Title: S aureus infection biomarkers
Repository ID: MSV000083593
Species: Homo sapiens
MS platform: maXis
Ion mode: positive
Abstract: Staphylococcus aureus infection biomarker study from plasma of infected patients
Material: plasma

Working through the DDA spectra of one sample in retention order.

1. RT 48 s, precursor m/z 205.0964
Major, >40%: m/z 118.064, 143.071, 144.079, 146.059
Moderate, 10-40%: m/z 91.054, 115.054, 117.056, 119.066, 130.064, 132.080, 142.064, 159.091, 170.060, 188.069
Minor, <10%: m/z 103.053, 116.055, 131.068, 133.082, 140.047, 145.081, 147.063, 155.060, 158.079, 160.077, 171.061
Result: Fragments: 146.059 C9H8NO+, 118.064 C8H8N+. Tryptophan, C11H12N2O2, [M+H]+, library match (level 2). SMILES C(c1c[nH]c2ccccc12)C(N)C(=O)O Regioisomers cannot be ruled out by MS2. Belongs to Organoheterocyclic compounds > Indoles and derivatives.

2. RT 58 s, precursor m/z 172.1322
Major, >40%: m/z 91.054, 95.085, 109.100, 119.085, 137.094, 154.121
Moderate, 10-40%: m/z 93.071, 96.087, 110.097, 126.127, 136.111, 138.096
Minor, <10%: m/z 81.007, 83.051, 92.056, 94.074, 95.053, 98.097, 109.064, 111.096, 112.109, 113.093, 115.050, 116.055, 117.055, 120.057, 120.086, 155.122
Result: Neutral formula C9H17NO2 ([M+H]+); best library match gabapentin, SMILES NCC1(CC(=O)O)CCCCC1. Stereochemistry is not determined.

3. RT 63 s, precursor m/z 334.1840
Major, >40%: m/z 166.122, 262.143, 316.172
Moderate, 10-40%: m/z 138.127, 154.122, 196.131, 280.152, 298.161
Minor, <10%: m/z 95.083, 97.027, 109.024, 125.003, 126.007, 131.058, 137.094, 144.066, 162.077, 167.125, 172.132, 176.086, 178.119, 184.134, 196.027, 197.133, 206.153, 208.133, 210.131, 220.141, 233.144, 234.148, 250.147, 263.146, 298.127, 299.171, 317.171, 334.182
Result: Likely formula C15H27NO7 ([M+H]+, ion C15H28NO7+).

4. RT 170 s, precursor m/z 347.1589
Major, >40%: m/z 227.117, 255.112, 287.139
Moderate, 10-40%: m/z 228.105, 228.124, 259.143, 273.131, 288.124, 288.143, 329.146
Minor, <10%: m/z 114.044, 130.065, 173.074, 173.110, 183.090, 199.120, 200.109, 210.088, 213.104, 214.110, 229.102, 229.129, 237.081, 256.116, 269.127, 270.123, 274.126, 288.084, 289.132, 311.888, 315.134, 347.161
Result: The ion is C18H23N2O5+.

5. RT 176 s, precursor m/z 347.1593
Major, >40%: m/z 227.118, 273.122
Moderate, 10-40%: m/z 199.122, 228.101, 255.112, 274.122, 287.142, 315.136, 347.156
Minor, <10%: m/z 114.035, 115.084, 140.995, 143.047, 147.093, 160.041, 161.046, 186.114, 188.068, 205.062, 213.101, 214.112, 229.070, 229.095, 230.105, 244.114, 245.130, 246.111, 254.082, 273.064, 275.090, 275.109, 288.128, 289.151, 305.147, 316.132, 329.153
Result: Fragment formulas: 273.122 C15H17N2O3+, 227.118 C14H15N2O+. Likely formula C18H22N2O5 ([M+H]+, ion C18H23N2O5+).

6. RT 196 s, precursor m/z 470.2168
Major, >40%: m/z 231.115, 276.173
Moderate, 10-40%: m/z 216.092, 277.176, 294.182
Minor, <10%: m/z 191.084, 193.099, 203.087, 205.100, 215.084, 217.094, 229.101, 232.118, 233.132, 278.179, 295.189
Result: Likely formula C26H31NO7 ([M+H]+, ion C26H32NO7+). Likely class: Organooxygen compounds.
Chance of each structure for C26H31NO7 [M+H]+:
  CN(C)CCC=C1c2ccccc2CC(OC2OC(C(=O)O)C(O)C(O)C2O)c2ccccc21 (in silico), p=18%
  C[N+](C)(CCC=C1c2ccccc2CC(O)c2ccccc21)C1OC(C(=O)[O-])C(O)C(O)C1O, p=9%
  other, p=73%

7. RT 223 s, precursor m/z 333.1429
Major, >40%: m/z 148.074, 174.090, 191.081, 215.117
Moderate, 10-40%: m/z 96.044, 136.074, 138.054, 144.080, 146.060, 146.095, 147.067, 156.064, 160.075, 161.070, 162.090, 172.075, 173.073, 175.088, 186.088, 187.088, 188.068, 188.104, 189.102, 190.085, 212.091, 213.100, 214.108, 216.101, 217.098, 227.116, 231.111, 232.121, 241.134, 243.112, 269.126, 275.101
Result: Best ion formula, uncertain: C17H21N2O5+.

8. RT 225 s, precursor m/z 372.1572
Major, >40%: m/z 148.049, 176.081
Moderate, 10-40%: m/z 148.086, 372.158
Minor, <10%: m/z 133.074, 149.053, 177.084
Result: [M+H]+, C19H22ClN5O, O=c1n(CCCN2CCN(c3cccc(Cl)c3)CC2)nc2ccccn12, Trazodone [level 2]. Class: Organoheterocyclic compounds > Diazinanes.

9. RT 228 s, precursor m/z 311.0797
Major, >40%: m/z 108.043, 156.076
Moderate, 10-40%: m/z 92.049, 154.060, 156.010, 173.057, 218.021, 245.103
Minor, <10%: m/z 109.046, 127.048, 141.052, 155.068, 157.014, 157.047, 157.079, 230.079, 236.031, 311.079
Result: The ion is C12H15N4O4S+. Likely class: Benzene and substituted derivatives.

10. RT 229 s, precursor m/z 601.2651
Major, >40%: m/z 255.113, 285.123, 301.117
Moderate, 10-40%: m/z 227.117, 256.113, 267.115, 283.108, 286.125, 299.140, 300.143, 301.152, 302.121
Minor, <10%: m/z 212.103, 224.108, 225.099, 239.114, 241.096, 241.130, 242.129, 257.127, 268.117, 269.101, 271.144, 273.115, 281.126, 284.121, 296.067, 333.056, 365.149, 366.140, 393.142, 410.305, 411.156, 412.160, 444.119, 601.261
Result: Assigned ions: 301.152 C17H21N2O3+, 301.117 C16H17N2O4+, 300.143 C14H22NO6+, 285.123 C16H17N2O3+. Likely formula C33H36N4O7 ([M+H]+, ion C33H37N4O7+). Likely class: Tetrapyrroles and derivatives.

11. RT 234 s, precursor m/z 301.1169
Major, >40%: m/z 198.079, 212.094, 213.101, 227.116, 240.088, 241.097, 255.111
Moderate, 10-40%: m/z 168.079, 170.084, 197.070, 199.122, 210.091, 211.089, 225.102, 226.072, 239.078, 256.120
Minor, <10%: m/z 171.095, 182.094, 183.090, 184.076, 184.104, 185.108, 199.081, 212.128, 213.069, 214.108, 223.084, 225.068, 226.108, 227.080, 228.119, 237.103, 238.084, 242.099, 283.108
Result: Peaks explained: 255.111 C15H15N2O2+, 241.097 C14H13N2O2+, 227.116 C14H15N2O+, 213.101 C13H13N2O+, 210.091 C14H12NO+, 197.070 C12H9N2O+. Likely formula C16H16N2O4 ([M+H]+, ion C16H17N2O4+).

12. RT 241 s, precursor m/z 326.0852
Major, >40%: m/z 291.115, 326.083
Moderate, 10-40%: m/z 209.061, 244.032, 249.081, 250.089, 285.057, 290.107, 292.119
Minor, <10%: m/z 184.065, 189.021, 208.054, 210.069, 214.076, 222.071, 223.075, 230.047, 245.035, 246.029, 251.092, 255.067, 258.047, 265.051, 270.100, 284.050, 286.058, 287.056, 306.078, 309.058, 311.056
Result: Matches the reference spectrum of Midazolam. Formula C18H13ClFN3, ion [M+H]+, structure c1cc(Cl)cc2c1-n1c(cnc1C)CN=C2c1ccccc1F. Regioisomers cannot be ruled out by MS2.
